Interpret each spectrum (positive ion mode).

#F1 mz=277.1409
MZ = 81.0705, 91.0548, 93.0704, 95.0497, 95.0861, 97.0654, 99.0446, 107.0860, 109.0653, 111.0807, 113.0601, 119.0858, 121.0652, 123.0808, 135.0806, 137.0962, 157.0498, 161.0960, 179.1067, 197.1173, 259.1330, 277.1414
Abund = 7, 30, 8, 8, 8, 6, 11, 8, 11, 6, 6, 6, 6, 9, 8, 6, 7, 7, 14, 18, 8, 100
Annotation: Ion formula C14H22NaO4+; adduct and structure open. This ion alone may not settle the call. (p = 0.98). Retention time: 7.0 min.
Assigned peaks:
- 277.1414 = C14H22NaO4+ precursor
- 197.1173 = C11H17O3+ (C3H5NaO lost)
- 179.1067 = C11H15O2+ (C3H7NaO2 lost)
- 161.0960 = C11H13O+ (C3H9NaO3 lost)
- 157.0498 = C7H9O4+ (C7H13Na lost)
- 137.0962 = C9H13O+ (C5H9NaO3 lost)
- 121.0652 = C8H9O+ (C6H13NaO3 lost)
- 119.0858 = C9H11+ (C5H11NaO4 lost)
- 113.0601 = C6H9O2+ (C8H13NaO2 lost)
- 111.0807 = C7H11O+ (C7H11NaO3 lost)
- 109.0653 = C7H9O+ (C7H13NaO3 lost)
- 107.0860 = C8H11+ (C6H11NaO4 lost)
- 99.0446 = C5H7O2+ (C9H15NaO2 lost)
- 97.0654 = C6H9O+ (C8H13NaO3 lost)
- 95.0861 = C7H11+ (C7H11NaO4 lost)
- 95.0497 = C6H7O+ (C8H15NaO3 lost)
- 93.0704 = C7H9+ (C7H13NaO4 lost)
- 91.0548 = C7H7+ (C7H15NaO4 lost)
- 81.0705 = C6H9+ (C8H13NaO4 lost)

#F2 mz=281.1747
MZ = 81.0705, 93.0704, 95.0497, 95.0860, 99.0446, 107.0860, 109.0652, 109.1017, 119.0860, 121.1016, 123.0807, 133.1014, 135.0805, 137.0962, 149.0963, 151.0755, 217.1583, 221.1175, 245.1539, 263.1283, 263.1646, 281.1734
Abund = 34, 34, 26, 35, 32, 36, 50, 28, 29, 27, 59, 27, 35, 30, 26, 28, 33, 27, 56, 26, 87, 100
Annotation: Not annotated. Retention time: 7.1 min.

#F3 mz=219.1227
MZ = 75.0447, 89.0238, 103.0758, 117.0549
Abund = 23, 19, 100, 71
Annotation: C10H19O5+; most likely C10H18O5 as [M+H]+. No structure assigned. (p = 0.96). Retention time: 7.2 min.
Assigned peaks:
- 117.0549 = C5H9O3+ (C5H10O2 lost)
- 103.0758 = C5H11O2+ (C5H8O3 lost)
- 89.0238 = C3H5O3+ (C7H14O2 lost)
- 75.0447 = C3H7O2+ (C7H12O3 lost)
Chance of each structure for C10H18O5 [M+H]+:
- diethyl 2-ethoxy-2-methylpropanedioate, CCOC(=O)C(C)(OCC)C(=O)OCC (0.08)
- ethyl 4,4-diethoxy-2-oxobutanoate, CCOC(=O)C(=O)CC(OCC)OCC (0.07)
- ethyl 4,4-diethoxy-3-oxobutanoate, CCOC(=O)CC(=O)C(OCC)OCC (0.04)
- other (0.81)

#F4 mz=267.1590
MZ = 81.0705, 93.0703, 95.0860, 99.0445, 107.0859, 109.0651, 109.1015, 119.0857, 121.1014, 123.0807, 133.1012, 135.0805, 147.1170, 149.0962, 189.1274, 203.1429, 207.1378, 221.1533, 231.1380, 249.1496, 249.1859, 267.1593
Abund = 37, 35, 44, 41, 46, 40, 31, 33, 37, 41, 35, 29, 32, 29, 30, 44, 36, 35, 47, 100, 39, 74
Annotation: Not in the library, but it fragments like Walleminone (C=C1CC(O)C(O)C(C)C(=O)CC2C1CC2(C)C) offset by +13.9793 = +O -H2. 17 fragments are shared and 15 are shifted. Formula C15H22O4, [M+H]+. The formula is firmer than the structure. Retention time: 7.2 min.
Assigned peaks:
- 267.1593 = C15H23O4+ precursor
- 249.1496 = C15H21O3+ (H2O lost)
- 231.1380 = C15H19O2+ (2 H2O lost)
- 203.1429 = C14H19O+ (CH2O2 + H2O lost)
- 189.1274 = C13H17O+ (C2H6O3 lost)
- 149.0962 = C10H13O+ (C5H10O3 lost)
- 147.1170 = C11H15+ (C4H8O4 lost)
- 133.1012 = C10H13+ (C5H10O4 lost)
- 119.0857 = C9H11+ (C6H12O4 lost)
- 109.1015 = C8H13+ (C7H10O4 lost)
- 109.0651 = C7H9O+ (C8H14O3 lost)
- 107.0859 = C8H11+ (C7H12O4 lost)
- 99.0445 = C5H7O2+ (C10H16O2 lost)
- 95.0860 = C7H11+ (C8H12O4 lost)
- 93.0703 = C7H9+ (C8H14O4 lost)
- 81.0705 = C6H9+ (C9H14O4 lost)

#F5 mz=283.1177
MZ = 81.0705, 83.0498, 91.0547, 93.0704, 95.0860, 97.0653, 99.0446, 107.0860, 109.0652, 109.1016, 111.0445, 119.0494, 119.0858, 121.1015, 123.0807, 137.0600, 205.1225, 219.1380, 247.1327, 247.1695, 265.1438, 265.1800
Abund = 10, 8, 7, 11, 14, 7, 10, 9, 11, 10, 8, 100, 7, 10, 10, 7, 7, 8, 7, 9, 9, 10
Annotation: Ion formula C14H19O6+; adduct and structure open. (p = 1.00). Retention time: 7.3 min.
Assigned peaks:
- 205.1225 = C13H17O2+ (CH2O4 lost)
- 137.0600 = C8H9O2+ (C6H10O4 lost)
- 119.0858 = C9H11+ (C5H8O6 lost)
- 119.0494 = C8H7O+ (C6H12O5 lost)
- 111.0445 = C6H7O2+ (C8H12O4 lost)
- 109.1016 = C8H13+ (C6H6O6 lost)
- 109.0652 = C7H9O+ (C7H10O5 lost)
- 107.0860 = C8H11+ (C6H8O6 lost)
- 99.0446 = C5H7O2+ (C9H12O4 lost)
- 97.0653 = C6H9O+ (C8H10O5 lost)
- 95.0860 = C7H11+ (C7H8O6 lost)
- 93.0704 = C7H9+ (C7H10O6 lost)
- 91.0547 = C7H7+ (C7H12O6 lost)
- 83.0498 = C5H7O+
- 81.0705 = C6H9+

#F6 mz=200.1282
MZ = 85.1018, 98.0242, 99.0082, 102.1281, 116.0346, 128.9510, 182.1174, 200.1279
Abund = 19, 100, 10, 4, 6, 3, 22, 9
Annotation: Ion formula C10H18NO3+; adduct and structure open. Likely class: Fatty Acyls. (p = 1.00). Retention time: 7.3 min.
Assigned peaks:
- 200.1279 = C10H18NO3+ precursor
- 182.1174 = C10H16NO2+ (H2O lost)
- 116.0346 = C4H6NO3+ (C6H12 lost)
- 102.1281 = C6H16N+ (C4H2O3 lost)
- 99.0082 = C4H3O3+ (C6H15N lost)
- 98.0242 = C4H4NO2+ (C6H14O lost)
- 85.1018 = C6H13+ (C4H5NO3 lost)

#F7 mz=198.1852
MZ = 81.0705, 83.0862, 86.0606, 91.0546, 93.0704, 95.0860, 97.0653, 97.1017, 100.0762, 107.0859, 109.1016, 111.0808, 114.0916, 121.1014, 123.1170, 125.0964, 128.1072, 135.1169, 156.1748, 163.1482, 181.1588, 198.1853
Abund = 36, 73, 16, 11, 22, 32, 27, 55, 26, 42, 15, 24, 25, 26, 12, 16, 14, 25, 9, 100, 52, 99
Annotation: Level 3: related to the [M+H-H2O]+ ion of 3-hydroxylauric acid, CCCCCCCCCC(O)CC(=O)O, with +HN -O (-0.9840 Da). (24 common, 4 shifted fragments) That gives C12H24NO+. Reads as O replaced by NH (such as acid to amide). Treat the relationship as a lead only. Retention time: 7.3 min.
Assigned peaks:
- 198.1853 = C12H24NO+ precursor
- 181.1588 = C12H21O+ (NH3 lost)
- 163.1482 = C12H19+ (H2O + NH3 lost)
- 135.1169 = C10H15+ (C2H9NO lost)
- 128.1072 = C7H14NO+ (C5H10 lost)
- 125.0964 = C8H13O+ (C4H11N lost)
- 123.1170 = C9H15+ (C3H9NO lost)
- 114.0916 = C6H12NO+ (C6H12 lost)
- 111.0808 = C7H11O+ (C5H13N lost)
- 109.1016 = C8H13+ (C4H11NO lost)
- 107.0859 = C8H11+ (C4H13NO lost)
- 100.0762 = C5H10NO+ (C7H14 lost)
- 97.1017 = C7H13+ (C5H11NO lost)
- 97.0653 = C6H9O+ (C6H15N lost)
- 95.0860 = C7H11+ (C5H13NO lost)
- 93.0704 = C7H9+ (C5H15NO lost)
- 86.0606 = C4H8NO+ (C8H16 lost)
- 83.0862 = C6H11+ (C6H13NO lost)
- 81.0705 = C6H9+ (C6H15NO lost)

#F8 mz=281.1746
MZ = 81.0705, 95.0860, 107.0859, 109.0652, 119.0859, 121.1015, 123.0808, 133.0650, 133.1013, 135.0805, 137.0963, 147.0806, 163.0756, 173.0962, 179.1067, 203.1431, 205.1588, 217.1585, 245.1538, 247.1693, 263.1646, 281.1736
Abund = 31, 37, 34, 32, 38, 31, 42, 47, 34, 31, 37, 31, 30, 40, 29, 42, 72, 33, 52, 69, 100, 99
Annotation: Not annotated. Retention time: 7.4 min.

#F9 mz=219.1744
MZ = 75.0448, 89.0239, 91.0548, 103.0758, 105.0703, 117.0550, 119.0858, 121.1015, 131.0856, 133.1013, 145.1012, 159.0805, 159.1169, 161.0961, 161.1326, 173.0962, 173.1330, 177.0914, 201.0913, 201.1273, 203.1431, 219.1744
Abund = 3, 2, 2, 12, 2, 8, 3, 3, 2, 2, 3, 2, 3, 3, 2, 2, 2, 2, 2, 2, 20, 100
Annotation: Ion formula C15H23O+; adduct and structure open. (p = 1.00). Retention time: 7.4 min.
Assigned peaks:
- 219.1744 = C15H23O+ precursor
- 203.1431 = C14H19O+ (CH4 lost)
- 173.1330 = C13H17+ (C2H6O lost)
- 161.1326 = C12H17+ (C3H6O lost)
- 161.0961 = C11H13O+ (C4H10 lost)
- 159.1169 = C12H15+ (C3H8O lost)
- 145.1012 = C11H13+ (C4H10O lost)
- 133.1013 = C10H13+ (C5H10O lost)
- 131.0856 = C10H11+ (C5H12O lost)
- 119.0858 = C9H11+ (C6H12O lost)
- 105.0703 = C8H9+ (C7H14O lost)
- 91.0548 = C7H7+ (C8H16O lost)

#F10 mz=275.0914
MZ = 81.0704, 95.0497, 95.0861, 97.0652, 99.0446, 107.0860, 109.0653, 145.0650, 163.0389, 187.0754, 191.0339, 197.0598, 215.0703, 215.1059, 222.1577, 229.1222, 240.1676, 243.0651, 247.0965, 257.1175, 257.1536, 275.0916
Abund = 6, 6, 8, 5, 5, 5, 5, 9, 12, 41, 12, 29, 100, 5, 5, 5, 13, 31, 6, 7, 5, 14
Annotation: Ion formula C15H15O5+; adduct and structure open. (p = 1.00). Retention time: 7.5 min.
Assigned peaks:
- 275.0916 = C15H15O5+ precursor
- 247.0965 = C14H15O4+ (CO lost)
- 243.0651 = C14H11O4+ (CH4O lost)
- 215.0703 = C13H11O3+ (C2H4O2 lost)
- 197.0598 = C13H9O2+ (C2H6O3 lost)
- 191.0339 = C10H7O4+ (C5H8O lost)
- 187.0754 = C12H11O2+ (C3H4O3 lost)
- 163.0389 = C9H7O3+ (C6H8O2 lost)
- 145.0650 = C10H9O+ (C5H6O4 lost)
- 109.0653 = C7H9O+ (C8H6O4 lost)
- 107.0860 = C8H11+ (C7H4O5 lost)
- 99.0446 = C5H7O2+ (C10H8O3 lost)
- 97.0652 = C6H9O+ (C9H6O4 lost)
- 95.0861 = C7H11+ (C8H4O5 lost)
- 95.0497 = C6H7O+ (C9H8O4 lost)
- 81.0704 = C6H9+ (C9H6O5 lost)

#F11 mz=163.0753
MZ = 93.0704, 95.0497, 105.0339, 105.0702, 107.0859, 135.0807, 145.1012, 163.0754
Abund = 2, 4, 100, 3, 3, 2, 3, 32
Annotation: Ion formula C10H11O2+; adduct and structure open. (p = 1.00). Retention time: 7.5 min.
Assigned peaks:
- 163.0754 = C10H11O2+ precursor
- 105.0339 = C7H5O+ (C3H6O lost)
- 95.0497 = C6H7O+ (C4H4O lost)

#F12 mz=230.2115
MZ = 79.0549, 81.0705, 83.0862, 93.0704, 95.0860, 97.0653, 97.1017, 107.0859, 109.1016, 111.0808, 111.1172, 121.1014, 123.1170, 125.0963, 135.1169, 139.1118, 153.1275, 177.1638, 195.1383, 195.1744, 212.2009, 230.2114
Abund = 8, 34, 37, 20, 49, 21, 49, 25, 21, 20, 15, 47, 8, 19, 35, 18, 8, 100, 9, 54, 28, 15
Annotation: C13H28NO2+; most likely C13H27NO2 as [M+H]+. No structure assigned. Likely class: Fatty Acyls. (p = 0.80). Retention time: 7.5 min.
Assigned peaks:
- 230.2114 = C13H28NO2+ precursor
- 212.2009 = C13H26NO+ (H2O lost)
- 195.1744 = C13H23O+ (H2O + NH3 lost)
- 177.1638 = C13H21+ (2 H2O + NH3 lost)
- 153.1275 = C10H17O+ (C3H11NO lost)
- 135.1169 = C10H15+ (C3H13NO2 lost)
- 125.0963 = C8H13O+ (C5H15NO lost)
- 123.1170 = C9H15+ (C4H13NO2 lost)
- 111.1172 = C8H15+ (C5H13NO2 lost)
- 111.0808 = C7H11O+ (C6H17NO lost)
- 109.1016 = C8H13+ (C5H15NO2 lost)
- 107.0859 = C8H11+ (C5H17NO2 lost)
- 97.1017 = C7H13+ (C6H15NO2 lost)
- 97.0653 = C6H9O+ (C7H19NO lost)
- 95.0860 = C7H11+ (C6H17NO2 lost)
- 93.0704 = C7H9+ (C6H19NO2 lost)
- 83.0862 = C6H11+ (C7H17NO2 lost)
- 81.0705 = C6H9+ (C7H19NO2 lost)
- 79.0549 = C6H7+ (C7H21NO2 lost)
Chance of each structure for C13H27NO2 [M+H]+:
- NC(=O)CCCCCCCCCCCCO (in silico) (0.07)
- 13-amino-tridecanoic acid, NCCCCCCCCCCCCC(=O)O (0.05)
- 12-aminotridecanoic acid, CC(N)CCCCCCCCCCC(=O)O (0.05)
- other (0.83)

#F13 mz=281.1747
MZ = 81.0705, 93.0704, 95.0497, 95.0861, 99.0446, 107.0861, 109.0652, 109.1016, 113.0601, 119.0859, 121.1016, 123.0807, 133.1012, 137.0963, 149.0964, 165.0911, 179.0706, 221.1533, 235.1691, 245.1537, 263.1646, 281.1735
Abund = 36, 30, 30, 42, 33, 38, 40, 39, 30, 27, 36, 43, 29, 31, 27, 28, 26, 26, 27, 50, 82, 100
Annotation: Not annotated. Retention time: 7.6 min.

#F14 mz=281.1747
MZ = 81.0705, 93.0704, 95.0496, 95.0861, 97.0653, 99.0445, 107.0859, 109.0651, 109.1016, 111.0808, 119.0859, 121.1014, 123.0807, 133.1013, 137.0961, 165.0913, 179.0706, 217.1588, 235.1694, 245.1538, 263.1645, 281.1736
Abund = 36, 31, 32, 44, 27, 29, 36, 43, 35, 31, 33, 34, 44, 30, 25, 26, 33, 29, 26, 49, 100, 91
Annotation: Unknown. Retention time: 7.8 min.

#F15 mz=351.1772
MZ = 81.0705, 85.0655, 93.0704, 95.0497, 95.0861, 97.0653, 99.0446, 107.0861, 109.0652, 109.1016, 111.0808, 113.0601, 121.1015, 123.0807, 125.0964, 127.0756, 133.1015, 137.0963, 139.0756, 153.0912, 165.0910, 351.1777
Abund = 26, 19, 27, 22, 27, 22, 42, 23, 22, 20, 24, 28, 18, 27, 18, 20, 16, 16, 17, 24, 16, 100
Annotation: Ion formula C17H28NaO6+; adduct and structure open. This ion alone may not settle the call. (p = 0.94). Retention time: 8.0 min.
Assigned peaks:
- 351.1777 = C17H28NaO6+ precursor
- 165.0910 = C10H13O2+ (C7H15NaO4 lost)
- 153.0912 = C9H13O2+ (C8H15NaO4 lost)
- 139.0756 = C8H11O2+
- 137.0963 = C9H13O+
- 133.1015 = C10H13+
- 127.0756 = C7H11O2+
- 125.0964 = C8H13O+
- 113.0601 = C6H9O2+
- 111.0808 = C7H11O+
- 109.1016 = C8H13+
- 109.0652 = C7H9O+
- 107.0861 = C8H11+
- 99.0446 = C5H7O2+
- 97.0653 = C6H9O+
- 95.0861 = C7H11+
- 95.0497 = C6H7O+
- 93.0704 = C7H9+
- 85.0655 = C5H9O+
- 81.0705 = C6H9+

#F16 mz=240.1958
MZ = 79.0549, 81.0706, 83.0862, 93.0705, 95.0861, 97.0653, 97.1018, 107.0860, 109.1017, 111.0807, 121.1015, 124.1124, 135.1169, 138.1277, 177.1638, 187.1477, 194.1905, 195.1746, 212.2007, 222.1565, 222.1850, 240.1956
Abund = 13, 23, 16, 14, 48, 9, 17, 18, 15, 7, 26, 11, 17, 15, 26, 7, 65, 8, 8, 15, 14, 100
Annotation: Ion formula C14H26NO2+; adduct and structure open. (p = 1.00). Retention time: 8.1 min.
Assigned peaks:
- 240.1956 = C14H26NO2+ precursor
- 222.1850 = C14H24NO+ (H2O lost)
- 212.2007 = C13H26NO+ (CO lost)
- 195.1746 = C13H23O+ (CH3NO lost)
- 194.1905 = C13H24N+ (CH2O2 lost)
- 187.1477 = C14H19+ (2 H2O + NH3 lost)
- 177.1638 = C13H21+ (CH5NO2 lost)
- 138.1277 = C9H16N+ (C5H10O2 lost)
- 135.1169 = C10H15+ (C4H11NO2 lost)
- 124.1124 = C8H14N+ (C6H12O2 lost)
- 111.0807 = C7H11O+ (C7H15NO lost)
- 109.1017 = C8H13+ (C6H13NO2 lost)
- 107.0860 = C8H11+ (C6H15NO2 lost)
- 97.1018 = C7H13+ (C7H13NO2 lost)
- 97.0653 = C6H9O+ (C8H17NO lost)
- 95.0861 = C7H11+ (C7H15NO2 lost)
- 93.0705 = C7H9+ (C7H17NO2 lost)
- 83.0862 = C6H11+ (C8H15NO2 lost)
- 81.0706 = C6H9+ (C8H17NO2 lost)
- 79.0549 = C6H7+ (C8H19NO2 lost)

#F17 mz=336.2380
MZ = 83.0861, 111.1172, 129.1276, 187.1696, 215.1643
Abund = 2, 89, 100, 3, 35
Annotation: C16H34NO6+; most likely C16H30O6 as [M+NH4]+. No structure assigned. (p = 0.99). Retention time: 8.1 min.
Assigned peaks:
- 215.1643 = C12H23O3+ (C4H11NO3 lost)
- 129.1276 = C8H17O+
- 111.1172 = C8H15+

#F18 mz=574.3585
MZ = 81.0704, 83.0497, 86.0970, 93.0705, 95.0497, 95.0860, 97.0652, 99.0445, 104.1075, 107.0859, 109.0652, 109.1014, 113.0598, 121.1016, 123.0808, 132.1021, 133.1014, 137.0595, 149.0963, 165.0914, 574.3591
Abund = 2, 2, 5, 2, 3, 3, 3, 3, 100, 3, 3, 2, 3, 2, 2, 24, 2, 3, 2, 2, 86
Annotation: Formula only (level 4): C29H51NO10, [M+H]+. Retention time: 8.1 min.
Assigned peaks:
- 574.3591 = C29H52NO10+ precursor
- 132.1021 = C6H14NO2+
- 104.1075 = C5H14NO+
- 86.0970 = C5H12N+

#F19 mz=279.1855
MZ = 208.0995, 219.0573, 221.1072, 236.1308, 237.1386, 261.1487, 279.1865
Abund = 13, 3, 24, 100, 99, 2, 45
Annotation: C19H23N2+; most likely C19H22N2 as [M+H]+. No structure assigned. (p = 0.91). Retention time: 8.2 min.
Assigned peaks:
- 279.1865 = C19H23N2+ precursor
- 237.1386 = C16H17N2+ (C3H6 lost)
- 236.1308 = C16H16N2+•
- 221.1072 = C15H13N2+ (C4H10 lost)
- 208.0995 = C14H12N2+•
Chance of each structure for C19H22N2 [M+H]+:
- CCN(c1ccc(-c2cc3ccccc3[nH]2)cc1)C(C)C (in silico) (0.10)
- other (0.90)

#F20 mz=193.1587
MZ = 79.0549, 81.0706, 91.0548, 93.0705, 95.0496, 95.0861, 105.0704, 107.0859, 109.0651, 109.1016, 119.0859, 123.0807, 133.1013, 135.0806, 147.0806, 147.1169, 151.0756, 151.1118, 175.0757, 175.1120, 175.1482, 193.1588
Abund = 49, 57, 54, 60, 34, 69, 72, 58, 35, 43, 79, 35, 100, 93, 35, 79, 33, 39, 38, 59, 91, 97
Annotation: Ion formula C13H21O+; adduct and structure open. May be an in-source fragment. (p = 1.00). Retention time: 8.2 min.
Assigned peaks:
- 193.1588 = C13H21O+ precursor
- 175.1482 = C13H19+ (H2O lost)
- 151.1118 = C10H15O+ (C3H6 lost)
- 147.1169 = C11H15+ (C2H6O lost)
- 133.1013 = C10H13+ (C3H8O lost)
- 119.0859 = C9H11+ (C4H10O lost)
- 109.1016 = C8H13+ (C5H8O lost)
- 109.0651 = C7H9O+ (C6H12 lost)
- 107.0859 = C8H11+ (C5H10O lost)
- 105.0704 = C8H9+ (C5H12O lost)
- 95.0861 = C7H11+ (C6H10O lost)
- 95.0496 = C6H7O+ (C7H14 lost)
- 93.0705 = C7H9+ (C6H12O lost)
- 91.0548 = C7H7+ (C6H14O lost)
- 81.0706 = C6H9+ (C7H12O lost)
- 79.0549 = C6H7+ (C7H14O lost)

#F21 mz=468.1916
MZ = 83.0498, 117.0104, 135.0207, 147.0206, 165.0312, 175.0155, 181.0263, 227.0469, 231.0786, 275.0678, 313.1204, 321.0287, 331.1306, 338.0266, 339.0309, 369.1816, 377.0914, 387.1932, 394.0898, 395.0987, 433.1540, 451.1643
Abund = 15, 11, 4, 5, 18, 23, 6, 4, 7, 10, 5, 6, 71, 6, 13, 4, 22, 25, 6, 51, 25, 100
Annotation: No annotation. Retention time: 8.2 min.

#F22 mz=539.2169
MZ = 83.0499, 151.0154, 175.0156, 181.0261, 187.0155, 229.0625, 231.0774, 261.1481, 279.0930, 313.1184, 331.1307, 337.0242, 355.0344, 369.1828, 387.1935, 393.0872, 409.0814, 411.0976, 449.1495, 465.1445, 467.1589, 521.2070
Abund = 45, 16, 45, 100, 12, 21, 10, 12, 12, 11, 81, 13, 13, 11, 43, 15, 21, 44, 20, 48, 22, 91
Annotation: Formula C25H27FN8O5 ([M+H]+), rings plus double bonds: 16. No structure assigned. Retention time: 8.3 min.
Assigned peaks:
- 521.2070 = C25H26FN8O4+ (H2O lost)
- 467.1589 = C21H20FN8O4+ (C4H8O lost)
- 465.1445 = C21H18FN8O4+ (C4H10O lost)
- 449.1495 = C21H18FN8O3+ (C4H10O2 lost)
- 411.0976 = C17H12FN8O4+ (C8H16O lost)
- 409.0814 = C17H10FN8O4+ (C8H18O lost)
- 393.0872 = C17H10FN8O3+ (C8H18O2 lost)
- 229.0625 = C9H10FN2O4+
- 187.0155 = C6H4FN2O4+
- 181.0261 = C4H6FN2O5+
- 175.0156 = C5H4FN2O4+
- 151.0154 = C3H4FN2O4+
- 83.0499 = C5H7O+

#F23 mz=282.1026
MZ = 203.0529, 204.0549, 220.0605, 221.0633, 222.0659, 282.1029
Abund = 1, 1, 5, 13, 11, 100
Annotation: No annotation. Retention time: 8.4 min.

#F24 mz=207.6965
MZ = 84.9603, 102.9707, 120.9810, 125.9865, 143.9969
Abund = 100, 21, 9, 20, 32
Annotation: Unknown. Retention time: 8.4 min.

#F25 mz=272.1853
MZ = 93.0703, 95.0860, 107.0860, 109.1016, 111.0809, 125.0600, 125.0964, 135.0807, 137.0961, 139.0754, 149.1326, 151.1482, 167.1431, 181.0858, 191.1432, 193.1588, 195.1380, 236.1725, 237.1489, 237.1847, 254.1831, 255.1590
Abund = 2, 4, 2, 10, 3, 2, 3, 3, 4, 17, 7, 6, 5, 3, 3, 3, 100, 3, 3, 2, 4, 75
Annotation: Ion formula C14H26NO4+; adduct and structure open. (p = 1.00). Retention time: 8.4 min.
Assigned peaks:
- 255.1590 = C14H23O4+ (NH3 lost)
- 195.1380 = C12H19O2+ (C2H7NO2 lost)
- 167.1431 = C11H19O+ (C3H7NO3 lost)
- 151.1482 = C11H19+ (C3H7NO4 lost)
- 149.1326 = C11H17+ (C3H9NO4 lost)
- 139.0754 = C8H11O2+ (C6H15NO2 lost)
- 137.0961 = C9H13O+ (C5H13NO3 lost)
- 109.1016 = C8H13+ (C6H13NO4 lost)
- 95.0860 = C7H11+ (C7H15NO4 lost)

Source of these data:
Organism listed for the study: Lingulodinium
Acquired on: Q Exactive
Sample metadata: method: positive mode; setting: coastal pier, red tide bloom; material: sea spray aerosol (PPL extracted)
Dataset: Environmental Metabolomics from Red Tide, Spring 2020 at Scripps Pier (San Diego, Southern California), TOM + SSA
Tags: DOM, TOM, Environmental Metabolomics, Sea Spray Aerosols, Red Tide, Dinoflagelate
